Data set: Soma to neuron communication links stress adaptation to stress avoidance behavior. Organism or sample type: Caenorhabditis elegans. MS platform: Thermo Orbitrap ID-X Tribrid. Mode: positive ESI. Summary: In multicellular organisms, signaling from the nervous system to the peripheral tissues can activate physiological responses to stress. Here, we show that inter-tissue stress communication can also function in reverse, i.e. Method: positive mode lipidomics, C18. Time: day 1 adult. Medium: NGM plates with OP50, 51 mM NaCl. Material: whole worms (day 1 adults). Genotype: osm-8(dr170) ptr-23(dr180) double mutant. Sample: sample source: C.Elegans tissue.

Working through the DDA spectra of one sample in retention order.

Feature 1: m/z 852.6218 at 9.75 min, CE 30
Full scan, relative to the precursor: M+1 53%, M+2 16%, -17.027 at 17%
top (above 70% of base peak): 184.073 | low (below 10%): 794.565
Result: Unassigned.

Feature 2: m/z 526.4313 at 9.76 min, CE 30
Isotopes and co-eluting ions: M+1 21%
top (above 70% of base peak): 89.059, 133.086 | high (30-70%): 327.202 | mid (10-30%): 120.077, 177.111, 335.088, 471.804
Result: Ion C27H60NO8+, likely [M+NH4]+ of C27H56O8; structure open. Likely class: Organooxygen compounds. Confidence 0.96.
Chance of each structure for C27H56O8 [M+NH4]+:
CCCCCCCCCCCCCOCCOCCOCCOCCOCCOCCOCCO (0.19)
CCCCCCCCCCCC(C)OCCOCCOCCOCCOCCOCCOCCO (in silico) (0.10)
something else (0.71)

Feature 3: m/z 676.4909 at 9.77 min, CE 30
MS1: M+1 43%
top (above 70% of base peak): 535.472 [C34H63O4+ loss of C2H8NO4P] | mid (10-30%): 83.086 [C6H11+], 184.073 [C5H15NO4P+] | low (below 10%): 74.910, 367.782
Result: Ion formula C36H71NO8P+; adduct and structure open. Likely class: Glycerophospholipids. Confidence 0.99.

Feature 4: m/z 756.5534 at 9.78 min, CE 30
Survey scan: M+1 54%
top (above 70% of base peak): 184.073 [C5H15NO4P+] | low (below 10%): 86.096
Result: Ion C42H79NO8P+, likely [M+H]+ of C42H78NO8P; structure open. Likely class: Glycerophospholipids. Confidence 0.98.

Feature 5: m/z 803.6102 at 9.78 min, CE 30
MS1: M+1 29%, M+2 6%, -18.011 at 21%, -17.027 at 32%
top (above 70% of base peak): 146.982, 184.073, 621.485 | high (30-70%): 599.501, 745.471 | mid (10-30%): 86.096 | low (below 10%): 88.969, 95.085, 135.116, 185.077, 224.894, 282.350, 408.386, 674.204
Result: No confident match or formula.

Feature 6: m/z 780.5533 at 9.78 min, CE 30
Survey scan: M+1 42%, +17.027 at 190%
top (above 70% of base peak): 184.073 [C5H15NO4P+] | low (below 10%): 86.096 [C5H12N+], 125.000, 146.982, 611.506
Result: Ion C44H79NO8P+, likely [M+H]+ of C44H78NO8P; structure open. Likely class: Glycerophospholipids. Confidence 1.00.

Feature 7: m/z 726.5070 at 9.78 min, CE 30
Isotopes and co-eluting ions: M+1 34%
top (above 70% of base peak): 585.487 [C38H65O4+ loss of C2H8NO4P] | mid (10-30%): 95.085 [C7H11+], 109.101 [C8H13+] | low (below 10%): 93.070 [C7H9+], 121.101 [C9H13+], 136.074, 149.133 [C11H17+], 250.149, 325.275, 586.497, 593.699, 703.117
Result: PE 35:4, C40H72NO8P, [M+H]+; phosphatidylethanolamine by its class-specific fragments.

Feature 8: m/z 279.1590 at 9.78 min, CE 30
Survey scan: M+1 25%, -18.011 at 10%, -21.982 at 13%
top (above 70% of base peak): 149.023 [C8H5O3+ loss of C8H18O] | low (below 10%): 52.031, 248.936
Result: Ion formula C16H23O4+; adduct and structure open. Likely class: Benzene and substituted derivatives. Confidence 1.00.
Chance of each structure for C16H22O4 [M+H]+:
Dibutyl phthalate, CCCCOC(=O)c1ccccc1C(=O)OCCCC (0.26)
Diisobutyl phthalate, CC(C)COC(=O)c1ccccc1C(=O)OCC(C)C (0.04)
Octyl hydrogen phthalate, CCCCCCCCOC(=O)c1ccccc1C(=O)O (0.04)
something else (0.66)

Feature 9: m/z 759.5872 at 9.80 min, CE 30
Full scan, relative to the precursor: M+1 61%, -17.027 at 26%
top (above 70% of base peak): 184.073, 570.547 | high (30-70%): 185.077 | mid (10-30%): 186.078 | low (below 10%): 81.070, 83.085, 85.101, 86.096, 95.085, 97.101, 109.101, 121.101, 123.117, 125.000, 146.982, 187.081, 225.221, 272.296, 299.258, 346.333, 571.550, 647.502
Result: No annotation.

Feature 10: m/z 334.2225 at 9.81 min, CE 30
top (above 70% of base peak): 97.065 [C6H9O+] | high (30-70%): 101.059 [C5H9O2+], 113.059 [C6H9O2+], 115.075 [C6H11O2+], 131.070 [C6H11O3+]
Result: Ion formula C16H32NO6+; adduct and structure open. Confidence 0.95.

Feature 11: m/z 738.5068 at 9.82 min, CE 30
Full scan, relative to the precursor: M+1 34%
top (above 70% of base peak): 597.489 | high (30-70%): 327.290 [C20H39O3+] | mid (10-30%): 86.081, 95.085 [C7H11+], 318.756, 387.871, 570.500 [C34H69NO3P+ loss of C7H4O5], 621.616
Result: Fragments are those of a phosphatidylethanolamine. Mass fits PE 36:5, C41H72NO8P, as [M+H]+. Only the total of carbons and double bonds is known.

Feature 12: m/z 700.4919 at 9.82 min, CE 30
top (above 70% of base peak): 559.471 [C36H63O4+ loss of C2H8NO4P] | high (30-70%): 74.016, 194.026, 221.062, 259.969, 314.027, 411.298, 519.412
Result: phosphatidylethanolamine; PE 33:3; C38H70NO8P; [M+H]+.

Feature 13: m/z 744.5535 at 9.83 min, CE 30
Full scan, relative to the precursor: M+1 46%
top (above 70% of base peak): 184.073 [C5H15NO4P+] | low (below 10%): 86.096
Result: Ion C41H79NO8P+, likely [M+H]+ of C41H78NO8P; structure open. Likely class: Glycerophospholipids. Confidence 1.00.

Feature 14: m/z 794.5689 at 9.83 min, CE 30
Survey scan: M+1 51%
top (above 70% of base peak): 184.073 [C5H15NO4P+] | low (below 10%): 86.096
Result: Ion C45H81NO8P+, likely [M+H]+ of C45H80NO8P; structure open. Likely class: Glycerophospholipids. Confidence 1.00.

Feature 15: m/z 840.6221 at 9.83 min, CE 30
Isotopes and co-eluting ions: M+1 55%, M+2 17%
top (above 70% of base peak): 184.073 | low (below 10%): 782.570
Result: No confident match or formula.

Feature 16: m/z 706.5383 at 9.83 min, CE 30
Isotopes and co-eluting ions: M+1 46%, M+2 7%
top (above 70% of base peak): 184.073 [C5H15NO4P+] | low (below 10%): 86.096, 706.534 [C38H77NO8P+ (precursor)]
Result: [M+H]+ of PC 30:0, C38H76NO8P (rule-based lipid annotation).

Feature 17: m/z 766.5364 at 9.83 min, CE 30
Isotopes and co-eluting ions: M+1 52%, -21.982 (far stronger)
top (above 70% of base peak): 146.982 [C2H5NaO4P+], 583.469 | high (30-70%): 561.487 [C36H65O4+], 597.489, 707.466 | mid (10-30%): 86.096 [C5H12N+], 95.086 [C7H11+], 170.058, 184.074, 313.274 [C19H37O3+], 625.518, 766.535 [C41H78NNaO8P+ (precursor)] | low (below 10%): 81.070 [C6H9+], 105.069 [C8H9+], 109.101 [C8H13+], 123.117 [C9H15+], 129.069 [C10H9+], 133.101 [C10H13+], 135.118, 169.986, 353.305 [C22H41O3+], 584.472
Result: Ion formula C41H78NNaO8P+; adduct and structure open. Likely class: Glycerophospholipids. Confidence 0.99.

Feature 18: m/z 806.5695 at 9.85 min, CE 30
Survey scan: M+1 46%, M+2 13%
top (above 70% of base peak): 184.073 [C5H15NO4P+] | low (below 10%): 86.096
Result: Fragments are those of a phosphatidylcholine. Mass fits PC 38:6, C46H80NO8P, as [M+H]+. Sum composition; the individual chains are not resolved.

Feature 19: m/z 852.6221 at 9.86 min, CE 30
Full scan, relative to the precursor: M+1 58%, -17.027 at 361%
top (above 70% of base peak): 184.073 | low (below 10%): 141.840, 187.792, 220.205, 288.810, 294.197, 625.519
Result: Unknown.

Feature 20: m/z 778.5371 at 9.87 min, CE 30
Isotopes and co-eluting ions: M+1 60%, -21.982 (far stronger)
top (above 70% of base peak): 146.982 [C2H5NaO4P+], 184.073, 595.470 | mid (10-30%): 86.096 [C5H12N+], 462.165, 573.486, 778.528 [C42H78NNaO8P+ (precursor)]
Result: Ion formula C42H78NNaO8P+; adduct and structure open. Likely class: Glycerophospholipids. Confidence 0.97.

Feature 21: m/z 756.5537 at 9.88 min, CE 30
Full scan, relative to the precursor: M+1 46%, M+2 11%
top (above 70% of base peak): 184.073 [C5H15NO4P+] | low (below 10%): 86.096
Result: Ion C42H79NO8P+, likely [M+H]+ of C42H78NO8P; structure open. Likely class: Glycerophospholipids. Confidence 0.98.

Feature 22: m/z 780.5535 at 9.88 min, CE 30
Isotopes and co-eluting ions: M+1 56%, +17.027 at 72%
top (above 70% of base peak): 184.073 [C5H15NO4P+] | low (below 10%): 86.096, 146.983, 147.018, 156.039, 780.544 [C44H79NO8P+ (precursor)]
Result: Ion C44H79NO8P+, likely [M+H]+ of C44H78NO8P; structure open. Likely class: Glycerophospholipids. Confidence 0.99.

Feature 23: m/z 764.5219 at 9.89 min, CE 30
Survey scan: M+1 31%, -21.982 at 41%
top (above 70% of base peak): 623.501 [C41H67O4+ loss of C2H8NO4P] | high (30-70%): 337.275 | mid (10-30%): 81.070 [C6H9+], 95.085 [C7H11+], 109.101 [C8H13+], 119.086 [C9H11+], 162.136, 179.003, 209.135, 283.841, 633.793
Result: Level 3: PE 38:6 | C43H74NO8P | [M+H]+.

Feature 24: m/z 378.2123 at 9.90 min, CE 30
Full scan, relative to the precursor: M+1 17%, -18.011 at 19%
top (above 70% of base peak): 97.065 [C6H9O+], 99.044 [C5H7O2+] | high (30-70%): 55.054 [C4H7+], 57.033 [C3H5O+], 71.049 [C4H7O+], 74.096, 85.065 [C5H9O+], 101.060 [C5H9O2+], 111.080 [C7H11O+], 113.059 [C6H9O2+], 115.075 [C6H11O2+], 123.080 [C8H11O+], 131.070 [C6H11O3+], 141.091 [C8H13O2+] | mid (10-30%): 59.049 [C3H7O+], 59.060, 69.070 [C5H9+], 73.065 [C4H9O+], 87.044 [C4H7O2+], 88.112, 95.085 [C7H11+], 142.099
Result: Ion formula C17H32NO8+; adduct and structure open. Confidence 0.95.

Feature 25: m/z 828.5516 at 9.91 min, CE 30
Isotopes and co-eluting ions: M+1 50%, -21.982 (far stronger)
top (above 70% of base peak): 645.485 | high (30-70%): 146.982 [C2H5NaO4P+], 184.073 | mid (10-30%): 623.505 [C44H65NO+•], 646.488, 769.475 [C43H71NaO8P+ loss of C3H9N], 828.555 [C46H80NNaO8P+ (precursor)] | low (below 10%): 91.112, 102.020, 119.085, 120.057, 123.117, 166.158 [C11H20N+], 339.294, 393.290, 402.823, 487.223, 569.383, 770.482, 791.538, 792.033, 792.536
Result: Ion C46H80NNaO8P+, likely [M+Na]+ of C46H80NO8P; structure open. Likely class: Glycerophospholipids. Confidence 0.94.
